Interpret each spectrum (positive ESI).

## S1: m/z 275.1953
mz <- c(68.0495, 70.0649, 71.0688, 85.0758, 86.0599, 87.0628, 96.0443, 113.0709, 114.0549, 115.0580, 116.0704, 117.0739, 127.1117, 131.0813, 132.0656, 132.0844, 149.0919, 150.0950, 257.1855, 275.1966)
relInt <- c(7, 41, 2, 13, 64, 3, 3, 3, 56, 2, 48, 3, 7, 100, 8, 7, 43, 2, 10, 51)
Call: C13H27N2O4+; most likely C13H26N2O4 as [M+H]+. No structure assigned. Class: Carboxylic acids and derivatives. Confidence 1.00. Retention time: 360 s.
Annotated peaks: 275.1966 = precursor; 257.1855 = C13H25N2O3+ (loss of H2O); 149.0919 = C5H13N2O3+; 132.0656 = C5H10NO3+; 131.0813 = C5H11N2O2+; 127.1117 = C8H15O+; 116.0704 = C5H10NO2+; 114.0549 = C5H8NO2+; 86.0599 = C4H8NO+; 85.0758 = C4H9N2+; 70.0649 = C4H8N+; 68.0495 = C4H6N+
Ranked candidates for C13H26N2O4 [M+H]+: CCCCCCCC(=O)N(O)CCCC(N)C(=O)O (in silico) (13%); other (87%)

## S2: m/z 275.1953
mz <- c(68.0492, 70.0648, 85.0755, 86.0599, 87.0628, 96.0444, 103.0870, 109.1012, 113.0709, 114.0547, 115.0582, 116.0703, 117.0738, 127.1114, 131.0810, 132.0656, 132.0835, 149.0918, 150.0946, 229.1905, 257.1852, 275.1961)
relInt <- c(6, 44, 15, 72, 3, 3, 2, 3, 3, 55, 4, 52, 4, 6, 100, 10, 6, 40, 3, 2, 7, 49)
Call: C13H27N2O4+; most likely C13H26N2O4 as [M+H]+. No structure assigned. Class: Carboxylic acids and derivatives. Confidence 1.00. Retention time: 362 s.
Annotated peaks: 275.1961 = precursor; 257.1852 = C13H25N2O3+ (loss of H2O); 149.0918 = C5H13N2O3+; 132.0656 = C5H10NO3+; 131.0810 = C5H11N2O2+; 127.1114 = C8H15O+; 116.0703 = C5H10NO2+; 114.0547 = C5H8NO2+; 86.0599 = C4H8NO+; 85.0755 = C4H9N2+; 70.0648 = C4H8N+; 68.0492 = C4H6N+
Ranked candidates for C13H26N2O4 [M+H]+: CCCCCCCC(=O)N(O)CCCC(N)C(=O)O (in silico) (13%); other (87%)

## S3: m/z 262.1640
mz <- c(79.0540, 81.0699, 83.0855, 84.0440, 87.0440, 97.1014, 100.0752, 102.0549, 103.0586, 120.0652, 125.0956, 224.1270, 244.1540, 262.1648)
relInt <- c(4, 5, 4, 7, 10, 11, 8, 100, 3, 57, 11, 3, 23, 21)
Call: C12H24NO5+; most likely C12H23NO5 as [M+H]+. No structure assigned. Confidence 0.99. Retention time: 353 s.
Annotated peaks: 262.1648 = precursor; 244.1540 = C12H22NO4+ (loss of H2O); 125.0956 = C8H13O+; 120.0652 = C4H10NO3+; 102.0549 = C4H8NO2+; 100.0752 = C5H10NO+; 97.1014 = C7H13+; 87.0440 = C4H7O2+; 84.0440 = C4H6NO+; 81.0699 = C6H9+

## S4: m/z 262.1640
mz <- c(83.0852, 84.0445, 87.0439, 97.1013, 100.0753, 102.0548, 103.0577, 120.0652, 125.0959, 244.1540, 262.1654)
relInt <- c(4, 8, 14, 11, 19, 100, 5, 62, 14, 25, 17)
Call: C12H24NO5+; most likely C12H23NO5 as [M+H]+. No structure assigned. Confidence 0.99. Retention time: 352 s.
Annotated peaks: 262.1654 = precursor; 244.1540 = C12H22NO4+ (loss of H2O); 125.0959 = C8H13O+; 120.0652 = C4H10NO3+; 102.0548 = C4H8NO2+; 100.0753 = C5H10NO+; 97.1013 = C7H13+; 87.0439 = C4H7O2+; 84.0445 = C4H6NO+

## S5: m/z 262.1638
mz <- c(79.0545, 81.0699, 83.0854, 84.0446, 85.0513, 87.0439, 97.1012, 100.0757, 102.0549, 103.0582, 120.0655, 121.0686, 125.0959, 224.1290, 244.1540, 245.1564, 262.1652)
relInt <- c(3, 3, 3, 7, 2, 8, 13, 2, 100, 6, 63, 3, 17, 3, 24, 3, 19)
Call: C12H24NO5+; most likely C12H23NO5 as [M+H]+. No structure assigned. Confidence 0.99. Retention time: 355 s.
Annotated peaks: 262.1652 = precursor; 244.1540 = C12H22NO4+ (loss of H2O); 125.0959 = C8H13O+; 120.0655 = C4H10NO3+; 102.0549 = C4H8NO2+; 97.1012 = C7H13+; 87.0439 = C4H7O2+; 84.0446 = C4H6NO+

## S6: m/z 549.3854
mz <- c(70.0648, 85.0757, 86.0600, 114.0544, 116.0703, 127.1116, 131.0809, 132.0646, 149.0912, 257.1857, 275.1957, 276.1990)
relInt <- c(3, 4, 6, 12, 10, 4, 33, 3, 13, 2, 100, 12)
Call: The ion is C26H53N4O8+. Class: Carboxylic acids and derivatives. Confidence 0.98. Retention time: 349 s.
Annotated peaks: 275.1957 = C13H27N2O4+; 149.0912 = C5H13N2O3+; 131.0809 = C5H11N2O2+; 116.0703 = C5H10NO2+; 114.0544 = C5H8NO2+; 86.0600 = C4H8NO+

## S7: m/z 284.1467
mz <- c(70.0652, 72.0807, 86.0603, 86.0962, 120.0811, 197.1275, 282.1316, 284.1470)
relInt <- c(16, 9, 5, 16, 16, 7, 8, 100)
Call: C12H23NNaO5+; most likely C12H23NO5 as [M+Na]+. No structure assigned. Another ion of the same compound would help confirm this. Confidence 0.91. Retention time: 357 s.
Annotated peaks: 284.1470 = precursor; 120.0811 = C8H10N+; 86.0962 = C5H12N+; 86.0603 = C4H8NO+; 72.0807 = C4H10N+; 70.0652 = C4H8N+

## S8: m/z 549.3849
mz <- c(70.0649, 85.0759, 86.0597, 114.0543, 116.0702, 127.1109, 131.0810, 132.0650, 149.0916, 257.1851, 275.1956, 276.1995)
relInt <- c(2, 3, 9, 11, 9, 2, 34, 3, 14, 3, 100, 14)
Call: The ion is C26H53N4O8+. Class: Carboxylic acids and derivatives. Confidence 0.98. Retention time: 350 s.
Annotated peaks: 275.1956 = C13H27N2O4+; 149.0916 = C5H13N2O3+; 131.0810 = C5H11N2O2+; 116.0702 = C5H10NO2+; 114.0543 = C5H8NO2+; 86.0597 = C4H8NO+

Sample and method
Organism: Burkholderia cenocepacia
MS platform: impact II
Preparation in this study: Cultures extracted with ethyl acetate or C18 SPE; extracts analysed by UPLC-HRMS/MS on a Bruker impact II in positive mode.
Genotype: hmgA mutant (pyomelanin-producing)
Method: positive mode, impact II
Extract: C18 SPE
Medium: M9 minimal medium
Strain: K56-2
Data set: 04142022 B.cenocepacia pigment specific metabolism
